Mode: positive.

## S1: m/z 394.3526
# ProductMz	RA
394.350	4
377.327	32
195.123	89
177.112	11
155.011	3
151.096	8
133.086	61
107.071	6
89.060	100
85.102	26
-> Ion C21H48NO5+, likely [M+NH4]+ of C21H44O5; structure open. Likely class: Organooxygen compounds. (p = 0.95). RT = 10.9 min.
Peaks: m/z 85.102 C6H13+; m/z 107.071 C4H11O3+; m/z 151.096 C6H15O4+; m/z 195.123 C8H19O5+; m/z 377.327 C21H45O5+ loss of NH3; m/z 394.350 C21H48NO5+ (precursor)
Possible structures for C21H44O5 [M+NH4]+ (probability): 2-[2-[2-(2-tridecoxyethoxy)ethoxy]ethoxy]ethanol, CCCCCCCCCCCCCOCCOCCOCCOCCO 0.13; 2-[2-[2-(2-tridecan-7-yloxyethoxy)ethoxy]ethoxy]ethanol, CCCCCCC(CCCCCC)OCCOCCOCCOCCO 0.06; CCCCCCCCCCCC(C)OCCOCCOCCOCCO (in silico) 0.04; something else 0.77

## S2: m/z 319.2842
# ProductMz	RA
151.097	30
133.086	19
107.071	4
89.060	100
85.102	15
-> C18H38O4, seen as [M+H]+. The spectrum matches Triethylene Glycol Monododecyl Ether, C(CCCCCC)CCCCCOCCOCCOCCO (MSI level 2). Branching and double-bond position are not determined by this spectrum. RT = 10.9 min.
Peaks: m/z 85.102 C6H13+; m/z 107.071 C4H11O3+; m/z 151.097 C6H15O4+

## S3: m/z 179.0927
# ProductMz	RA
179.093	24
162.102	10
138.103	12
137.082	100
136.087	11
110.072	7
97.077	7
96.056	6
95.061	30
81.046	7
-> Ion formula C8H11N4O+; adduct and structure open. (p = 1.00). RT = 11.5 min.
Peaks: m/z 81.046 C4H5N2+ loss of C4H6N2O; m/z 95.061 C5H7N2+ loss of C3H4N2O; m/z 96.056 C4H6N3+ loss of C4H5NO; m/z 97.077 C5H9N2+ loss of C3H2N2O; m/z 110.072 C5H8N3+ loss of C3H3NO; m/z 136.087 C7H10N3+ loss of HNCO; m/z 137.082 C6H9N4+ loss of C2H2O; m/z 179.093 C8H11N4O+ (precursor)

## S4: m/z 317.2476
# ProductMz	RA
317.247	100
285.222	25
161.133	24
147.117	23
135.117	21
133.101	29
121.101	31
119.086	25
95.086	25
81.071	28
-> Ion formula C21H33O2+; adduct and structure open. (p = 1.00). RT = 11.3 min.
Peaks: m/z 81.071 C6H9+; m/z 95.086 C7H11+; m/z 119.086 C9H11+; m/z 121.101 C9H13+; m/z 135.117 C10H15+; m/z 147.117 C11H15+; m/z 161.133 C12H17+; m/z 285.222 C20H29O+ loss of CH4O; m/z 317.247 C21H33O2+ (precursor)

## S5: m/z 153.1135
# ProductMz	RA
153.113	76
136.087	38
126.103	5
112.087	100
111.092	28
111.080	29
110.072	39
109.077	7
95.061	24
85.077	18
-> Ion formula C7H13N4+; adduct and structure open. (p = 1.00). RT = 11.4 min.
Peaks: m/z 85.077 C4H9N2+ loss of C3H4N2; m/z 95.061 C5H7N2+ loss of C2H6N2; m/z 109.077 C6H9N2+ loss of CH4N2; m/z 110.072 C5H8N3+ loss of C2H5N; m/z 111.092 C6H11N2+ loss of CH2N2; m/z 112.087 C5H10N3+ loss of C2H3N; m/z 126.103 C6H12N3+ loss of HCN; m/z 136.087 C7H10N3+ loss of NH3; m/z 153.113 C7H13N4+ (precursor)

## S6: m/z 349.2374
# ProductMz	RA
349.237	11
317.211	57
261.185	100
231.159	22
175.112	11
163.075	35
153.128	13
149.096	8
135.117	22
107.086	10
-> Ion C21H33O4+, likely [M+H]+ of C21H32O4; structure open. (p = 0.90). RT = 11.0 min.
Peaks: m/z 107.086 C8H11+; m/z 135.117 C10H15+; m/z 149.096 C10H13O+; m/z 153.128 C10H17O+; m/z 163.075 C10H11O2+; m/z 175.112 C12H15O+; m/z 231.159 C12H23O4+; m/z 261.185 C17H25O2+ loss of C4H8O2; m/z 317.211 C20H29O3+ loss of CH4O; m/z 349.237 C21H33O4+ (precursor)

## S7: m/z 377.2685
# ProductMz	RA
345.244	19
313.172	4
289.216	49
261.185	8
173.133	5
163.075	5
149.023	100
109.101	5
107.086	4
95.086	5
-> Ion formula C23H37O4+; adduct and structure open. (p = 0.98). RT = 11.5 min.
Peaks: m/z 95.086 C7H11+; m/z 107.086 C8H11+; m/z 109.101 C8H13+; m/z 149.023 C8H5O3+; m/z 163.075 C10H11O2+; m/z 173.133 C13H17+; m/z 261.185 C17H25O2+; m/z 289.216 C19H29O2+ loss of C4H8O2; m/z 345.244 C22H33O3+ loss of CH4O

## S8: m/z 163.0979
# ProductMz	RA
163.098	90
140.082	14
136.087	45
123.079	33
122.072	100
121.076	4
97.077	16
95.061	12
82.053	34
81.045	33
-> Ion formula C8H11N4+; adduct and structure open. (p = 1.00). RT = 11.3 min.
Peaks: m/z 81.045 C4H5N2+ loss of C4H6N2; m/z 95.061 C5H7N2+ loss of C3H4N2; m/z 97.077 C5H9N2+ loss of C3H2N2; m/z 122.072 C6H8N3+ loss of C2H3N; m/z 123.079 C6H9N3+•; m/z 136.087 C7H10N3+ loss of HCN; m/z 163.098 C8H11N4+ (precursor)

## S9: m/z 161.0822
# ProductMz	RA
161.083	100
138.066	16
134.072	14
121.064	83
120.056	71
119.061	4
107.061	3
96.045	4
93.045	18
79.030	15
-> Ion formula C8H9N4+; adduct and structure open. (p = 1.00). RT = 11.4 min.
Peaks: m/z 79.030 C4H3N2+ loss of C4H6N2; m/z 93.045 C5H5N2+ loss of C3H4N2; m/z 107.061 C6H7N2+ loss of C2H2N2; m/z 119.061 C7H7N2+ loss of CH2N2; m/z 120.056 C6H6N3+ loss of C2H3N; m/z 121.064 C6H7N3+•; m/z 134.072 C7H8N3+ loss of HCN; m/z 161.083 C8H9N4+ (precursor)

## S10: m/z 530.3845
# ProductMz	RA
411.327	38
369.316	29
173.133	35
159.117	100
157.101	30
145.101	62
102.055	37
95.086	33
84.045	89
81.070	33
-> Ion formula C32H52NO5+; adduct and structure open. (p = 1.00). RT = 11.0 min.
Peaks: m/z 81.070 C6H9+; m/z 84.045 C4H6NO+; m/z 95.086 C7H11+; m/z 102.055 C4H8NO2+; m/z 157.101 C12H13+; m/z 159.117 C12H15+; m/z 173.133 C13H17+; m/z 369.316 C26H41O+; m/z 411.327 C28H43O2+

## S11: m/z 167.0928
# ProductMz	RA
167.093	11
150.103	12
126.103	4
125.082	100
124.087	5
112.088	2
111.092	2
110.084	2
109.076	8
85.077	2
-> Ion C7H11N4O+, likely [M+H]+ of C7H10N4O; structure open. Likely class: Organonitrogen compounds. (p = 0.94). RT = 11.4 min.
Peaks: m/z 109.076 C6H9N2+ loss of CH2N2O; m/z 124.087 C6H10N3+ loss of HNCO; m/z 125.082 C5H9N4+ loss of C2H2O; m/z 167.093 C7H11N4O+ (precursor)
Possible structures for C7H10N4O [M+H]+ (probability): CC(=O)Nc1nc(C)nc(C)n1 (in silico) 0.06; CC(=O)Nc1nnc(C)c(C)n1 (in silico) 0.05; N-[6-(methylamino)pyrimidin-4-yl]acetamide, CNc1cc(NC(C)=O)ncn1 0.04; something else 0.85

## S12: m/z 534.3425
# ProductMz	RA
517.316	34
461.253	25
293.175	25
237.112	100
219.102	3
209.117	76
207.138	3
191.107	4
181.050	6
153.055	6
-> Ion C30H48NO7+, likely [M+NH4]+ of C30H44O7; structure open. (p = 0.93). RT = 11.0 min.
Peaks: m/z 153.055 C8H9O3+; m/z 181.050 C9H9O4+; m/z 209.117 C12H17O3+; m/z 237.112 C13H17O4+; m/z 293.175 C17H25O4+; m/z 461.253 C26H37O7+ loss of C4H11N; m/z 517.316 C30H45O7+ loss of NH3

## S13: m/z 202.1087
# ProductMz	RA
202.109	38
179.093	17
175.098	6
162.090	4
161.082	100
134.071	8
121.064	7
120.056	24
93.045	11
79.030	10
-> Ion formula C10H12N5+; adduct and structure open. (p = 0.99). RT = 11.4 min.
Peaks: m/z 79.030 C4H3N2+; m/z 93.045 C5H5N2+; m/z 120.056 C6H6N3+ loss of C4H6N2; m/z 134.071 C7H8N3+ loss of C3H4N2; m/z 161.082 C8H9N4+ loss of C2H3N; m/z 175.098 C9H11N4+ loss of HCN; m/z 202.109 C10H12N5+ (precursor)

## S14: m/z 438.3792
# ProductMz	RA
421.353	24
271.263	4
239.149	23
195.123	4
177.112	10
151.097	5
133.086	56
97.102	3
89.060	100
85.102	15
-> Ion C23H52NO6+, likely [M+NH4]+ of C23H48O6; structure open. Likely class: Organooxygen compounds. (p = 0.99). RT = 11.1 min.
Peaks: m/z 85.102 C6H13+; m/z 151.097 C6H15O4+; m/z 239.149 C10H23O6+; m/z 421.353 C23H49O6+ loss of NH3
Possible structures for C23H48O6 [M+NH4]+ (probability): 2-[2-[2-[2-(2-tridecoxyethoxy)ethoxy]ethoxy]ethoxy]ethanol, CCCCCCCCCCCCCOCCOCCOCCOCCOCCO 0.30; something else 0.70

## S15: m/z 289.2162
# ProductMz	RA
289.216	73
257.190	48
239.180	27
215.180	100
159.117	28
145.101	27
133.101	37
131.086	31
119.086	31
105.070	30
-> Ion formula C19H29O2+; adduct and structure open. (p = 1.00). RT = 11.1 min.
Peaks: m/z 105.070 C8H9+; m/z 119.086 C9H11+; m/z 131.086 C10H11+; m/z 159.117 C12H15+; m/z 215.180 C16H23+ loss of C3H6O2; m/z 239.180 C18H23+ loss of CH6O2; m/z 289.216 C19H29O2+ (precursor)

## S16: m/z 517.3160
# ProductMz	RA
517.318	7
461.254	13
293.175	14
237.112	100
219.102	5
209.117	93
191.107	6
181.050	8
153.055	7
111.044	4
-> Ion formula C30H45O7+; adduct and structure open. (p = 0.99) May be an in-source fragment of S12. RT = 11.0 min.
Peaks: m/z 153.055 C8H9O3+; m/z 181.050 C9H9O4+; m/z 191.107 C12H15O2+; m/z 209.117 C12H17O3+; m/z 219.102 C13H15O3+; m/z 237.112 C13H17O4+; m/z 293.175 C17H25O4+; m/z 461.254 C26H37O7+ loss of C4H8; m/z 517.318 C30H45O7+ (precursor)

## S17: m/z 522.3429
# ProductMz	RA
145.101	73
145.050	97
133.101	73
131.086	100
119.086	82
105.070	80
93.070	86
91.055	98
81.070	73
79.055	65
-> Ion formula C29H48NO7+; adduct and structure open. (p = 0.99). RT = 11.0 min.
Peaks: m/z 79.055 C6H7+; m/z 81.070 C6H9+; m/z 91.055 C7H7+; m/z 93.070 C7H9+; m/z 105.070 C8H9+; m/z 119.086 C9H11+; m/z 131.086 C10H11+; m/z 145.050 C6H9O4+

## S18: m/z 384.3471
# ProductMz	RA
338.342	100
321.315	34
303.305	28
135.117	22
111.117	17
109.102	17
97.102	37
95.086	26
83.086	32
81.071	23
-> Ion C23H46NO3+, likely [M+H]+ of C23H45NO3; structure open. (p = 0.98). RT = 11.5 min.
Peaks: m/z 81.071 C6H9+; m/z 83.086 C6H11+; m/z 95.086 C7H11+; m/z 97.102 C7H13+; m/z 109.102 C8H13+; m/z 111.117 C8H15+; m/z 135.117 C10H15+; m/z 303.305 C22H39+ loss of CH7NO3; m/z 321.315 C22H41O+ loss of CH5NO2; m/z 338.342 C22H44NO+ loss of CH2O2
Possible structures for C23H45NO3 [M+H]+ (probability): 23-amino-23-oxotricosanoic acid, NC(=O)CCCCCCCCCCCCCCCCCCCCCC(=O)O 0.14; something else 0.86

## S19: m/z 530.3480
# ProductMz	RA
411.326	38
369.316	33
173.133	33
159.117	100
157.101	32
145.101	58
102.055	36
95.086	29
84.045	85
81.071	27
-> Ion formula C31H48NO6+; adduct and structure open. (p = 0.99). RT = 11.2 min.
Peaks: m/z 81.071 C6H9+; m/z 84.045 C4H6NO+; m/z 95.086 C7H11+; m/z 102.055 C4H8NO2+; m/z 157.101 C12H13+; m/z 159.117 C12H15+; m/z 173.133 C13H17+; m/z 369.316 C26H41O+; m/z 411.326 C28H43O2+

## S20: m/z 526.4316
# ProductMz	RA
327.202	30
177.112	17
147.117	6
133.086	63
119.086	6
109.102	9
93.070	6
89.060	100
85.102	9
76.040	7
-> Ion C27H60NO8+, likely [M+NH4]+ of C27H56O8; structure open. Likely class: Organooxygen compounds. (p = 0.93). RT = 11.0 min.
Peaks: m/z 85.102 C6H13+; m/z 93.070 C7H9+; m/z 109.102 C8H13+; m/z 119.086 C9H11+; m/z 147.117 C11H15+; m/z 327.202 C14H31O8+
Possible structures for C27H56O8 [M+NH4]+ (probability): CCCCCCCCCCCCCOCCOCCOCCOCCOCCOCCOCCO 0.19; CCCCCCCCCCCC(C)OCCOCCOCCOCCOCCOCCOCCO (in silico) 0.10; something else 0.71

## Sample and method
Source given for the study: environmental samples
Acquired on: Q Exactive
Preparation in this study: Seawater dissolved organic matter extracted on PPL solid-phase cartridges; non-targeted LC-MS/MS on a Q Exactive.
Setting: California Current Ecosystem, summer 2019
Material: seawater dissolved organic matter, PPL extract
Extract: PPL solid-phase extraction
Study: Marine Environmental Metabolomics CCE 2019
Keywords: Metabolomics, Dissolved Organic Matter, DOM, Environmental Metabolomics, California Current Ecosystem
